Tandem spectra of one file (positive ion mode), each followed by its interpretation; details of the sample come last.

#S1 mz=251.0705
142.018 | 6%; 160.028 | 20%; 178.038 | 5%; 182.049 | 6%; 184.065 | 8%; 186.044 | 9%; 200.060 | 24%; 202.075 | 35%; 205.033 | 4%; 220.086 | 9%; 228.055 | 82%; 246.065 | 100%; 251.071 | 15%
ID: Unknown. RT 114 s.

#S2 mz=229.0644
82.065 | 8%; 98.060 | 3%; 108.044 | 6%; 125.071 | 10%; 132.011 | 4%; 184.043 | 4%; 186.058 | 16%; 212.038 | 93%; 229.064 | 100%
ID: The ion is C9H13N2O3S+. Likely class: Carboxylic acids and derivatives. RT 121 s.
Peaks: 229.064 precursor | 212.038 C9H10NO3S+ (loss of NH3) | 186.058 C8H12NO2S+ (loss of HNCO) | 125.071 C6H9N2O+ | 108.044 C6H6NO+ | 82.065 C5H8N+

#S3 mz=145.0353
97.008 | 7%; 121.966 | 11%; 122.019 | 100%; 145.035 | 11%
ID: Unassigned. RT 122 s.

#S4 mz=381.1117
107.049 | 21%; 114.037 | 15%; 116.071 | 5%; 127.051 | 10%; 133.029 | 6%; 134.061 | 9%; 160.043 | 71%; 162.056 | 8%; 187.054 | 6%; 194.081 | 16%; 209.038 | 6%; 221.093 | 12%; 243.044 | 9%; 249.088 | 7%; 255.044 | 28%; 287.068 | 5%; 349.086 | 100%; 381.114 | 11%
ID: C17H21N2O6S+; most likely C17H20N2O6S as [M+H]+. No structure assigned. Likely class: Peptidomimetics. RT 139 s.
Peaks: 381.114 precursor | 349.086 C16H17N2O5S+ (loss of CH4O) | 255.044 C10H11N2O4S+ | 243.044 C9H11N2O4S+ | 221.093 C11H13N2O3+ | 194.081 C10H12NO3+ | 162.056 C9H8NO2+ | 160.043 C6H10NO2S+ | 134.061 C8H8NO+ | 133.029 C8H5O2+ | 127.051 C5H7N2O2+ | 116.071 C5H10NO2+ | 114.037 C5H8NS+ | 107.049 C7H7O+
Structure candidates for C17H20N2O6S [M+H]+, most likely first: COC1(NC(=O)COc2ccccc2)C(=O)N2C(C(=O)O)C(C)(C)SC21: 0.14 | something else: 0.86

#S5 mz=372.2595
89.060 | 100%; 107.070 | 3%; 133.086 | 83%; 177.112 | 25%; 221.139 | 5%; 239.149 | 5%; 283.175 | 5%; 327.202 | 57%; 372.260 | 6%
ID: C16H38NO8+; most likely C16H34O8 as [M+NH4]+. No structure assigned. Likely class: Organooxygen compounds. RT 140 s.
Peaks: 372.260 precursor | 327.202 C14H31O8+ (loss of C2H7N) | 283.175 C12H27O7+ (loss of C4H11NO) | 239.149 C10H23O6+ | 177.112 C8H17O4+ | 133.086 C6H13O3+ | 89.060 C4H9O2+
Structure candidates for C16H34O8 [M+NH4]+, most likely first: CCOCCOCCOCCOCCOCCOCCOCCO: 0.20 | something else: 0.80

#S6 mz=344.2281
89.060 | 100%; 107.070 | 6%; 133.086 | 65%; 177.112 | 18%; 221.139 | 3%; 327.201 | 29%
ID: C14H30O8, seen as [M+NH4]+; assigned to heptaethylene glycol, OCCOCCOCCOCCOCCOCCOCCO. Likely class: Organooxygen compounds. RT 140 s.
Peaks: 327.201 C14H31O8+ (loss of NH3) | 177.112 C8H17O4+ from *CCOCCOCCOCCO | 133.086 C6H13O3+ from *CCOCCOCCO | 107.070 C4H11O3+ from *OCCOCCO | 89.060 C4H9O2+ from *CCOCCO
Structure candidates for C14H30O8 [M+NH4]+, most likely first: heptaethylene glycol, OCCOCCOCCOCCOCCOCCOCCO: 0.95 | something else: 0.05

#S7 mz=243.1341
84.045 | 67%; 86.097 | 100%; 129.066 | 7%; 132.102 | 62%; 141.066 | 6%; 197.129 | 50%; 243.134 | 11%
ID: Level 3: related to the [M+H]+ ion of Pyroglutamylvaline, CC(C)C(NC(=O)C1CCC(=O)N1)C(=O)O, with +CH2 (+14.0157 Da). So [M+H]+ of C11H18N2O4. Reads as one more CH2 (methylated form or homolog). The formula is firmer than the structure. RT 141 s.
Peaks: 243.134 precursor | 197.129 C10H17N2O2+ (loss of CH2O2) | 132.102 C6H14NO2+ | 129.066 C5H9N2O2+ | 86.097 C5H12N+ | 84.045 C4H6NO+

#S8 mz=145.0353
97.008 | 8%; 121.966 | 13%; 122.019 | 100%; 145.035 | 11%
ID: Not annotated. RT 150 s.

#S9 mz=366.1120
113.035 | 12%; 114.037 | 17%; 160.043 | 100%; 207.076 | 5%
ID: C16H20N3O5S+; most likely C16H19N3O5S as [M+H]+. No structure assigned. Likely class: Peptidomimetics. RT 150 s.
Peaks: 207.076 C10H11N2O3+ | 160.043 C6H10NO2S+ | 114.037 C5H8NS+ | 113.035 C4H5N2O2+
Structure candidates for C16H19N3O5S [M+H]+, most likely first: amoxicillin diketopiperazine, CC1(C)SC(C2NC(=O)C(c3ccc(O)cc3)NC2=O)NC1C(=O)O: 0.18 | something else: 0.82

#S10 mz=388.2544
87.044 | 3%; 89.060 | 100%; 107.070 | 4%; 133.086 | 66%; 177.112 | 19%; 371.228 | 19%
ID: C16H34O9, seen as [M+NH4]+; assigned to Octaethylene glycol, OCCOCCOCCOCCOCCOCCOCCOCCO. Likely class: Organooxygen compounds. RT 152 s.
Peaks: 371.228 C16H35O9+ (loss of NH3) | 177.112 C8H17O4+ from *CCOCCOCCOCCO | 133.086 C6H13O3+ from *CCOCCOCCO | 107.070 C4H11O3+ from *OCCOCCO | 89.060 C4H9O2+ from *CCOCCO
Structure candidates for C16H34O9 [M+NH4]+, most likely first: Octaethylene glycol, OCCOCCOCCOCCOCCOCCOCCOCCO: 0.91 | something else: 0.09

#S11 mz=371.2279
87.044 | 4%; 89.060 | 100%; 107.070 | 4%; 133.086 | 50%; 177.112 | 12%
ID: The ion is C16H35O9+. Likely class: Organooxygen compounds. Co-elutes with S10, which gives this ion as a fragment: possibly formed in the source. RT 153 s.
Peaks: 177.112 C8H17O4+ | 133.086 C6H13O3+ | 89.060 C4H9O2+

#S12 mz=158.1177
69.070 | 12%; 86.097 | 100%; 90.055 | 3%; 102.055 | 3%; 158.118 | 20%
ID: The ion is C8H16NO2+. RT 158 s.
Peaks: 158.118 precursor | 86.097 C5H12N+ (loss of C3H4O2) | 69.070 C5H9+ (loss of C3H7NO2)

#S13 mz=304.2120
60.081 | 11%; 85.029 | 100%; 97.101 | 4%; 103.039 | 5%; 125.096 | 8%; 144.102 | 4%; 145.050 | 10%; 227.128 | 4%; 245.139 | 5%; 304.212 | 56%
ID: Level 3: CAR 8:0;O | C15H29NO5 | [M+H]+. RT 171 s.
Peaks: 304.212 precursor | 245.139 C12H21O5+ (loss of C3H9N) | 145.050 C6H9O4+ | 125.096 C8H13O+ | 103.039 C4H7O3+ | 97.101 C7H13+ | 85.029 C4H5O2+ | 60.081 C3H10N+

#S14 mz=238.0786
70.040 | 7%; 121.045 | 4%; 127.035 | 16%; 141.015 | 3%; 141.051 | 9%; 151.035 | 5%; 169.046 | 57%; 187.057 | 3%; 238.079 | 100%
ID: C11H10F2N3O+; most likely C11H9F2N3O as [M+H]+. No structure assigned. Likely class: Benzene and substituted derivatives. RT 173 s.
Peaks: 238.079 precursor | 169.046 C9H7F2O+ (loss of C2H3N3) | 151.035 C9H5F2+ (loss of C2H5N3O) | 141.051 C8H7F2+ (loss of C3H3N3O) | 141.015 C7H3F2O+ (loss of C4H7N3) | 127.035 C7H5F2+ | 121.045 C8H6F+
Structure candidates for C11H9F2N3O [M+H]+, most likely first: Fc1ccc(C2(Cn3cncn3)CO2)c(F)c1: 0.49 | something else: 0.51

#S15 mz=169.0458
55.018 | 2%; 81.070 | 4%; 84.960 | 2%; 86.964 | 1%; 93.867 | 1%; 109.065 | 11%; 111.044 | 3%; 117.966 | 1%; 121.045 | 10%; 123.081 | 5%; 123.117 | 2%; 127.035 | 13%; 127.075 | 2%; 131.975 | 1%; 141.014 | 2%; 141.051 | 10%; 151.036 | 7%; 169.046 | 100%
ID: The ion is C9H7F2O+. Possibly formed in the source. RT 175 s.
Peaks: 169.046 precursor | 151.036 C9H5F2+ (loss of H2O) | 141.051 C8H7F2+ (loss of CO) | 141.014 C7H3F2O+ (loss of C2H4) | 127.035 C7H5F2+ (loss of C2H2O) | 121.045 C8H6F+ (loss of CHFO) | 55.018 C3H3O+

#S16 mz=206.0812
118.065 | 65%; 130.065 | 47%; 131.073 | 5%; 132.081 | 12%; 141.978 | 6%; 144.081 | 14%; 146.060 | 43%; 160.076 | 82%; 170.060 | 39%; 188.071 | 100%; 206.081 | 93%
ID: Putatively Indolelactic acid (C11H11NO3, [M+H]+): O=C(O)C(O)Cc1c[nH]c2ccccc12. (Organoheterocyclic compounds > Indoles and derivatives). RT 175 s.
Peaks: 206.081 precursor | 188.071 C11H10NO2+ (loss of H2O) | 170.060 C11H8NO+ (loss of 2 H2O) | 160.076 C10H10NO+ (loss of CH2O2) | 146.060 C9H8NO+ (loss of C2H4O2) | 144.081 C10H10N+ (loss of CH2O3) | 132.081 C9H10N+ from *Cc1c[nH]c2ccccc12 | 130.065 C9H8N+ indolylmethyl (quinolinium) | 118.065 C8H8N+ from *c1c[nH]c2ccccc12

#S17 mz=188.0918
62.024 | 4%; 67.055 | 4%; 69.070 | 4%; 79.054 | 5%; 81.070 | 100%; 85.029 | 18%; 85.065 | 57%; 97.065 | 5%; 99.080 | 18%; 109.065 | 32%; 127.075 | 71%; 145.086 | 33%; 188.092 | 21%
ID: Ion formula probably C8H14NO4+. RT 182 s.
Peaks: 188.092 precursor | 145.086 C7H13O3+ (loss of HNCO) | 127.075 C7H11O2+ (loss of CH3NO2) | 109.065 C7H9O+ (loss of CH5NO3) | 99.080 C6H11O+ (loss of C2H3NO3) | 97.065 C6H9O+ (loss of C2H5NO3) | 85.065 C5H9O+ | 85.029 C4H5O2+ | 81.070 C6H9+ | 79.054 C6H7+ | 69.070 C5H9+ | 67.055 C5H7+

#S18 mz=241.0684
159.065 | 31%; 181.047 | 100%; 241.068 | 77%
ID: C9H14O6, seen as [M+Na]+; assigned to triacetin, CC(=O)OCC(COC(C)=O)OC(C)=O. Likely class: Glycerolipids. RT 183 s.
Peaks: 241.068 precursor | 181.047 C7H10NaO4+ (loss of C2H4O2) | 159.065 C7H11O4+ (loss of C2H3NaO2)
Structure candidates for C9H14O6 [M+Na]+, most likely first: triacetin, CC(=O)OCC(COC(C)=O)OC(C)=O: 0.91 | something else: 0.09

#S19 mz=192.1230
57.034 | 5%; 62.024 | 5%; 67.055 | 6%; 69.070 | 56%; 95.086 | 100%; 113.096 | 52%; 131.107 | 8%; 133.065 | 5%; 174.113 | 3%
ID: The ion is C8H18NO4+. RT 185 s.
Peaks: 131.107 C7H15O2+ (loss of CH3NO2) | 113.096 C7H13O+ (loss of CH5NO3) | 95.086 C7H11+ (loss of CH7NO4) | 69.070 C5H9+ | 67.055 C5H7+ | 62.024 CH4NO2+ | 57.034 C3H5O+

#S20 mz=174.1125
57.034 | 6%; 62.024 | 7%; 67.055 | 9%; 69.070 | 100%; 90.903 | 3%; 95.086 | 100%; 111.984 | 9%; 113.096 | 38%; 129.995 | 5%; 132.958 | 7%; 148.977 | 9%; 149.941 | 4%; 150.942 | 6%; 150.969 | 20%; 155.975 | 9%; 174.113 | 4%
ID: The ion is C8H16NO3+. RT 185 s.
Peaks: 174.113 precursor | 113.096 C7H13O+ (loss of CH3NO2) | 95.086 C7H11+ (loss of CH5NO3) | 69.070 C5H9+ | 67.055 C5H7+ | 62.024 CH4NO2+ | 57.034 C3H5O+

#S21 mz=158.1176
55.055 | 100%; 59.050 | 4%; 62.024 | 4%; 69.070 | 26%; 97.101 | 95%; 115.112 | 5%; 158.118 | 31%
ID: The ion is C8H16NO2+. RT 199 s.
Peaks: 158.118 precursor | 115.112 C7H15O+ (loss of HNCO) | 97.101 C7H13+ (loss of CH3NO2) | 69.070 C5H9+ (loss of C3H7NO2) | 62.024 CH4NO2+ (loss of C7H12) | 55.055 C4H7+

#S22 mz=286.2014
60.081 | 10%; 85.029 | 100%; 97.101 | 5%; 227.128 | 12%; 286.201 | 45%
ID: The ion is C15H28NO4+. Likely class: Fatty Acyls. RT 201 s.
Peaks: 286.201 precursor | 227.128 C12H19O4+ (loss of C3H9N) | 97.101 C7H13+ | 85.029 C4H5O2+ | 60.081 C3H10N+

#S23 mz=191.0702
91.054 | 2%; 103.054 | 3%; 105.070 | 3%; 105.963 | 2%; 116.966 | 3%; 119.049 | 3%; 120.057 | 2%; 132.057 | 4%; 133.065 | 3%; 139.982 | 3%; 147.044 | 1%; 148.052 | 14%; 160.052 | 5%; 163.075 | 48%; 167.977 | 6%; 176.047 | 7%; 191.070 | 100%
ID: Level 2: 3,4-Dimethoxycinnamic acid | C11H12O4 | [M+H-H2O]+ | COc1ccc(C=CC(=O)O)cc1OC. Belongs to Cinnamic acids and derivatives. RT 215 s.
Peaks: 191.070 precursor | 176.047 C10H8O3+• | 163.075 C10H11O2+ (loss of CO) | 160.052 C10H8O2+• | 148.052 C9H8O2+• | 147.044 C9H7O2+ coumaroyl acylium | 133.065 C9H9O+ (loss of C2H2O2) | 119.049 C8H7O+ (loss of C3H4O2) | 105.070 C8H9+ (loss of C3H2O3) | 103.054 C8H7+ (loss of C3H4O3)

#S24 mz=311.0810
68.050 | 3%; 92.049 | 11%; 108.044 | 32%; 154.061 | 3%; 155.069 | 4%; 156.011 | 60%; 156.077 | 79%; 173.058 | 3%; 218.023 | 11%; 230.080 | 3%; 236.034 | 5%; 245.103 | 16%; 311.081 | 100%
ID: Neutral formula C12H14N4O4S ([M+H]+); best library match Sulfadimethoxine, SMILES COc1cc(NS(=O)(=O)c2ccc(N)cc2)nc(OC)n1. Compound class: Benzenoids > Benzene and substituted derivatives. RT 222 s.
Peaks: 311.081 precursor | 245.103 C12H13N4O2+ (loss of H2O2S) | 218.023 C6H8N3O4S+ from *S(=O)(=O)Nc1cc(OC)nc(OC)n1 | 156.077 C6H10N3O2+ from *Nc1cc(OC)nc(OC)n1 | 156.011 C6H6NO2S+ from *S(=O)(=O)c1ccc(N)cc1 | 154.061 C6H8N3O2+ from *Nc1cc(OC)nc(OC)n1 | 108.044 C6H6NO+ | 92.049 C6H6N+ from *c1ccc(N)cc1

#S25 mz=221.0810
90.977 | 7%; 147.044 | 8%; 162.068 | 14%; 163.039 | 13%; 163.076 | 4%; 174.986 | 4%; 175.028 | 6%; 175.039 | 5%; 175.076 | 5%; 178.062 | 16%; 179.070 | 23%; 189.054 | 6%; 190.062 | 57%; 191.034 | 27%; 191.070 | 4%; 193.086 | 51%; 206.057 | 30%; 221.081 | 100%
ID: 3,4,5-Trimethoxycinnamic acid, C12H14O5, [M+H-H2O]+, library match (level 2). SMILES O(C)c1cc(C=CC(=O)O)cc(OC)c1OC. Belongs to Cinnamic acids and derivatives. RT 229 s.
Peaks: 221.081 precursor | 206.057 C11H10O4+• | 193.086 C11H13O3+ (loss of CO) | 191.070 C11H11O3+ (loss of CH2O) | 191.034 C10H7O4+ (loss of C2H6) | 190.062 C11H10O3+• | 189.054 C11H9O3+ (loss of CH4O) | 178.062 C10H10O3+• | 175.039 C10H7O3+ (loss of C2H6O) | 163.076 C10H11O2+ (loss of C2H2O2) | 163.039 C9H7O3+ caffeoyl acylium | 162.068 C10H10O2+• | 147.044 C9H7O2+ coumaroyl acylium

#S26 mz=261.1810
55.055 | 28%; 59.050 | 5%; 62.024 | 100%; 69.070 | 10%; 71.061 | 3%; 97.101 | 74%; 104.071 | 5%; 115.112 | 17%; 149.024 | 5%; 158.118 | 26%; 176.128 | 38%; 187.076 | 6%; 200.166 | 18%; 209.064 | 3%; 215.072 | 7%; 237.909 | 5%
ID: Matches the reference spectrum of Carisoprodol. Formula C12H24N2O4, ion [M+H]+, structure CCCC(C)(COC(N)=O)COC(=O)NC(C)C. Compound class: Carboxylic acids and derivatives. RT 230 s.
Peaks: 200.166 C11H22NO2+ from *CC(C)(CCC)COC(=O)NC(C)C | 176.128 C8H18NO3+ from *OCC(C)(CCC)COC(N)=O | 158.118 C8H16NO2+ from *CC(C)(CCC)COC(N)=O | 115.112 C7H15O+ | 104.071 C4H10NO2+ from *OC(=O)NC(C)C | 97.101 C7H13+ | 69.070 C5H9+ | 62.024 CH4NO2+ | 59.050 C3H7O+ | 55.055 C4H7+

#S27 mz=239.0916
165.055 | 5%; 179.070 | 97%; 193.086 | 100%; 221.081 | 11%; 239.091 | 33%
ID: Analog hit: 3-hydroxy-4,6-nonadienoic acid | CCC=CC=CC(O)CC(=O)O | [M+H-H2O]+ | delta +86.0004 | +C3H2O3. That gives C12H15O5+. The link is tentative. RT 230 s.
Peaks: 239.091 precursor | 221.081 C12H13O4+ (loss of H2O) | 193.086 C11H13O3+ (loss of CH2O2) | 179.070 C10H11O3+ (loss of C2H4O2) | 165.055 C9H9O3+ (loss of C3H6O2)

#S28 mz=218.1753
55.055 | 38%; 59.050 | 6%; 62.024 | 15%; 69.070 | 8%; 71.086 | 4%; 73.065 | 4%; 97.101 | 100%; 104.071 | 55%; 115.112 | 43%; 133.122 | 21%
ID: The ion is C11H24NO3+. Likely class: Carboxylic acids and derivatives. RT 230 s.
Peaks: 133.122 C7H17O2+ (loss of C4H7NO) | 115.112 C7H15O+ | 104.071 C4H10NO2+ | 97.101 C7H13+ | 69.070 C5H9+ | 62.024 CH4NO2+ | 59.050 C3H7O+ | 55.055 C4H7+

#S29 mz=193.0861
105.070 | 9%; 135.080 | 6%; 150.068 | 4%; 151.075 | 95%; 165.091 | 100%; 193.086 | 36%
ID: The ion is C11H13O3+. Likely class: Phenylpropanoic acids. RT 236 s.
Peaks: 193.086 precursor | 165.091 C10H13O2+ (loss of CO) | 151.075 C9H11O2+ (loss of C2H2O) | 135.080 C9H11O+ (loss of C2H2O2) | 105.070 C8H9+ (loss of C3H4O3)

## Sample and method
Source: Homo sapiens
Mass spectrometer: Q Exactive
Preparation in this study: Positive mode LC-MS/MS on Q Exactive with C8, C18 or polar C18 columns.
Method: positive mode, polar C18 column, Q Exactive
Dataset: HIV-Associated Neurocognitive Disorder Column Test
Tags: HIV, plasma, CSF, C18, C18 polar
MassIVE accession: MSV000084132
